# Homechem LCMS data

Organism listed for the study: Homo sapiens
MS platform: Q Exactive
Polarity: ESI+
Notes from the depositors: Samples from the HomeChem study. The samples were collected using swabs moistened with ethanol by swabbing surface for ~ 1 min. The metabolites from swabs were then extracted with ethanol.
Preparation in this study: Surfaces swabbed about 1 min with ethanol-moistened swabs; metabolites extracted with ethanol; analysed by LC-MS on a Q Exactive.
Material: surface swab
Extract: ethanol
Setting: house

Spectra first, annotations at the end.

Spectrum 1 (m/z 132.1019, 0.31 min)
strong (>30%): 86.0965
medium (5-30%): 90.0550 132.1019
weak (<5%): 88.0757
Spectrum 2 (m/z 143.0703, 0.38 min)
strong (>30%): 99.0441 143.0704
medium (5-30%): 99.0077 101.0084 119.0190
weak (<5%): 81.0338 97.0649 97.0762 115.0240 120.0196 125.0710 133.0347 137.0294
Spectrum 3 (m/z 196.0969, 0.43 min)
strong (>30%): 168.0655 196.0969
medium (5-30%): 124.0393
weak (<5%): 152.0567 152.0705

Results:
1 (132.1019): Likely formula C6H13NO2 ([M+H]+, ion C6H14NO2+). Class: Carboxylic acids and derivatives. (p = 0.98).
Candidates for C6H13NO2 [M+H]+, with the chance of each: 30% Leucine, CC(C)CC(N)C(=O)O; 5% Isoleucine, CCC(C)C(N)C(=O)O; 4% N-(1-hydroxyethyl)-N-propylformamide, CCCN(C=O)C(C)O; 61% not listed
Annotated peaks: 86.0965 C5H12N+ (CH2O2 lost); 90.0550 C3H8NO2+ (C3H6 lost); 132.1019 C6H14NO2+ precursor
2 (143.0703): Ion formula C7H11O3+; adduct and structure open.
Annotated peaks: 97.0649 C6H9O+ (CH2O2 lost); 99.0077 C4H3O3+ (C3H8 lost); 99.0441 C5H7O2+ (C2H4O lost); 143.0704 C7H11O3+ precursor
3 (196.0969): Likely formula C10H14NO3 ([M]+, ion C10H14NO3+).
Candidates for C10H14NO3 [M]+, with the chance of each: 17% CCOC(=O)c1ccc[n+](CCO)c1 (in silico); 4% CCOC(=O)c1cc[n+](CCO)cc1 (in silico); 79% not listed
Annotated peaks: 124.0393 C6H6NO2+ (C4H8O lost); 168.0655 C8H10NO3+ (C2H4 lost); 196.0969 C10H14NO3+ precursor
